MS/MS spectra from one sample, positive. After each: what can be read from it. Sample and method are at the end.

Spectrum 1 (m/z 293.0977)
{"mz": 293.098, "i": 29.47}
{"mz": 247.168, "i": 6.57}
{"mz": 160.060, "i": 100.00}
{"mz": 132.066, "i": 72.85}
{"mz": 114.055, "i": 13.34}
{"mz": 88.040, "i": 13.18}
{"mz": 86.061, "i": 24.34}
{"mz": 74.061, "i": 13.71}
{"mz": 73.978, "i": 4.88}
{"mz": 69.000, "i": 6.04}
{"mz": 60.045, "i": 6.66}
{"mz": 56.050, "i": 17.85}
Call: Level 2: EDTA | C10H16N2O8 | [M+H]+ | O=C(O)CN(CCN(CC(=O)O)CC(=O)O)CC(=O)O. (Organic acids and derivatives / Carboxylic acids and derivatives). It comes off at 456 s.
Annotated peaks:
56.050 = C3H6N+
60.045 = C2H6NO+
74.061 = C3H8NO+
86.061 = C4H8NO+
88.040 = C3H6NO2+
114.055 = C5H8NO2+
132.066 = C5H10NO3+
160.060 = C6H10NO4+
293.098 = C10H17N2O8+ precursor

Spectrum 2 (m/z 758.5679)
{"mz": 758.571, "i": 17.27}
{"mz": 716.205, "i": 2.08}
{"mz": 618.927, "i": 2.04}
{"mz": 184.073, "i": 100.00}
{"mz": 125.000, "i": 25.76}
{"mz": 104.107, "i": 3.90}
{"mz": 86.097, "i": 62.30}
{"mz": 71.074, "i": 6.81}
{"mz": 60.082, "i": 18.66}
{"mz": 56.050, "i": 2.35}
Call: [M+H]+ of PC 34:2, C42H80NO8P (rule-based lipid annotation). It comes off at 455 s.
Annotated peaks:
60.082 = C3H10N+
86.097 = C5H12N+
125.000 = C2H6O4P+
184.073 = C5H15NO4P+
758.571 = C42H81NO8P+ precursor

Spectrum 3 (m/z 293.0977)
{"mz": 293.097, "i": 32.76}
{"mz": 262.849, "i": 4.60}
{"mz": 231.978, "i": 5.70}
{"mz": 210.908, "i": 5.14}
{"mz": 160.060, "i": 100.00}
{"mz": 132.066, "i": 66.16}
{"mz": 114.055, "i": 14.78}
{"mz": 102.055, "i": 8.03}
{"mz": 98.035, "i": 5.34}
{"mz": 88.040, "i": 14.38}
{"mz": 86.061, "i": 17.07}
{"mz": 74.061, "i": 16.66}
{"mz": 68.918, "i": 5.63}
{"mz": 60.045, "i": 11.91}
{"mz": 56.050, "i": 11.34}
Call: Level 2: EDTA | C10H16N2O8 | [M+H]+ | O=C(O)CN(CCN(CC(=O)O)CC(=O)O)CC(=O)O. It comes off at 449 s.
Annotated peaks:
56.050 = C3H6N+
60.045 = C2H6NO+
74.061 = C3H8NO+
86.061 = C4H8NO+
88.040 = C3H6NO2+
102.055 = C4H8NO2+
114.055 = C5H8NO2+
132.066 = C5H10NO3+
160.060 = C6H10NO4+
293.097 = C10H17N2O8+ precursor

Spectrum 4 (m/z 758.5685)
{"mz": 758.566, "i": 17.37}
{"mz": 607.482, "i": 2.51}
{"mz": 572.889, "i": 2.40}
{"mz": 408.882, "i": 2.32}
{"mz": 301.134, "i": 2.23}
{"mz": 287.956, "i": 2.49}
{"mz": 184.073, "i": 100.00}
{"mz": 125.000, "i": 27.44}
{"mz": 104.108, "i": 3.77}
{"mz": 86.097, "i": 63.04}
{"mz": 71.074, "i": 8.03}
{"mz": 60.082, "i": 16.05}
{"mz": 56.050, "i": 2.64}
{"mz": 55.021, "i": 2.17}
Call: Lipid: PC 34:2 (C42H80NO8P, [M+H]+). Only the total of carbons and double bonds is known. It comes off at 448 s.
Annotated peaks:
60.082 = C3H10N+
86.097 = C5H12N+
125.000 = C2H6O4P+
184.073 = C5H15NO4P+
758.566 = C42H81NO8P+ precursor

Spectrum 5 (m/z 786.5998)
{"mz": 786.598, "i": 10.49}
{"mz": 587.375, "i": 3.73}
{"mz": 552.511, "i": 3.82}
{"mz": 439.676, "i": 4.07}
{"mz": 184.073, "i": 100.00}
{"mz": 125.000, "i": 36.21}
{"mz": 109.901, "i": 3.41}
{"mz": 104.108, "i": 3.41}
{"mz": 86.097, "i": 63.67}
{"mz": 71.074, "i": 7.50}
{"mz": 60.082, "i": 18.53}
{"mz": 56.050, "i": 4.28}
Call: PC 36:2, C44H84NO8P, [M+H]+; phosphatidylcholine by its class-specific fragments. Only the total of carbons and double bonds is known. It comes off at 450 s.
Annotated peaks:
56.050 = C3H6N+
60.082 = C3H10N+
86.097 = C5H12N+
125.000 = C2H6O4P+
184.073 = C5H15NO4P+
786.598 = C44H85NO8P+ precursor

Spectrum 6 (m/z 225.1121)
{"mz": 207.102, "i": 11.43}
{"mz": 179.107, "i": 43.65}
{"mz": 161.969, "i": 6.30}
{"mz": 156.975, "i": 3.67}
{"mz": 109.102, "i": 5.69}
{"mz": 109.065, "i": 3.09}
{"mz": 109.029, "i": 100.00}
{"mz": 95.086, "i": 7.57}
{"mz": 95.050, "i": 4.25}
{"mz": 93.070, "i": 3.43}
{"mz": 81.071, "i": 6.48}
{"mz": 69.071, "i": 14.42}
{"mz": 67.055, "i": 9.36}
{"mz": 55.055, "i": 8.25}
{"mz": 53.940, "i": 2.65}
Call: C12H17O4+; most likely C12H16O4 as [M+H]+. No structure assigned. It comes off at 451 s.
Annotated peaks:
55.055 = C4H7+
67.055 = C5H7+
69.071 = C5H9+
81.071 = C6H9+
95.050 = C6H7O+
95.086 = C7H11+
109.029 = C6H5O2+
109.102 = C8H13+
179.107 = C11H15O2+ (loss of CH2O2)
207.102 = C12H15O3+ (loss of H2O)

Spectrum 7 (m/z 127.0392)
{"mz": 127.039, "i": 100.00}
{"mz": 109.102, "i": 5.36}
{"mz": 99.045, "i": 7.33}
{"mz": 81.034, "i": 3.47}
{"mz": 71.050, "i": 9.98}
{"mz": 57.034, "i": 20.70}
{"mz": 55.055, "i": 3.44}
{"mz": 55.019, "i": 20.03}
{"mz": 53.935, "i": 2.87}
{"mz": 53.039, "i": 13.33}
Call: Ion formula C6H7O3+; adduct and structure open. Likely class: Pyrans. It comes off at 451 s.
Annotated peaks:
53.039 = C4H5+ (loss of C2H2O3)
55.019 = C3H3O+ (loss of C3H4O2)
55.055 = C4H7+ (loss of C2O3)
57.034 = C3H5O+ (loss of C3H2O2)
71.050 = C4H7O+ (loss of C2O2)
81.034 = C5H5O+ (loss of CH2O2)
99.045 = C5H7O2+ (loss of CO)
127.039 = C6H7O3+ precursor

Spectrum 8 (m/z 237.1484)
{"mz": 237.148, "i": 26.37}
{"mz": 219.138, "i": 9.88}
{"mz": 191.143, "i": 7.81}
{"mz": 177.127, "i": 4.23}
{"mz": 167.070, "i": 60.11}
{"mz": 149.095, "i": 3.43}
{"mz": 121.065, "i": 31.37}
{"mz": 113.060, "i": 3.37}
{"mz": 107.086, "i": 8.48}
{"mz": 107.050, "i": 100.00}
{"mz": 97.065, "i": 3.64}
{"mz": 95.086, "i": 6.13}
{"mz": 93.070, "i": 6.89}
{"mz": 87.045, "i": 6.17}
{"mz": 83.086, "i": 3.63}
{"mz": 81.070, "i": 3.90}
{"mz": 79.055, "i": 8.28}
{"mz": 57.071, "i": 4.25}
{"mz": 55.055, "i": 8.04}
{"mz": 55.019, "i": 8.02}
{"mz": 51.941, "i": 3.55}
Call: Ion formula C14H21O3+; adduct and structure open. It comes off at 449 s.
Annotated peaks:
55.019 = C3H3O+
55.055 = C4H7+
57.071 = C4H9+
79.055 = C6H7+
87.045 = C4H7O2+
93.070 = C7H9+
95.086 = C7H11+
107.050 = C7H7O+
107.086 = C8H11+
121.065 = C8H9O+
167.070 = C9H11O3+ (loss of C5H10)
191.143 = C13H19O+ (loss of CH2O2)
219.138 = C14H19O2+ (loss of H2O)
237.148 = C14H21O3+ precursor
Structure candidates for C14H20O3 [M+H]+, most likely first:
pentyl 3-(4-hydroxyphenyl)propanoate, CCCCCOC(=O)CCc1ccc(O)cc1 (6%)
3-[4-hydroxy-3-(3-methylbutyl)phenyl]propanoic acid, CC(C)CCc1cc(CCC(=O)O)ccc1O (3%)
2-methylbutyl 3-(4-hydroxyphenyl)propanoate, CCC(C)COC(=O)CCc1ccc(O)cc1 (3%)
something else (88%)

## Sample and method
Sample origin: Mus musculus
MS platform: Q Exactive
Preparation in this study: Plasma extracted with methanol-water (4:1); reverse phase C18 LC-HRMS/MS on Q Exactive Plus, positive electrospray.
Strain: C57Bl/6j
Method: C18 positive, Q Exactive Plus
Treatment: control diet
Extract: methanol-water (4:1)
Material: blood plasma
Health: healthy
Title: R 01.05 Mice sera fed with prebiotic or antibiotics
Keywords: C57Bl/6, Mice, plasma
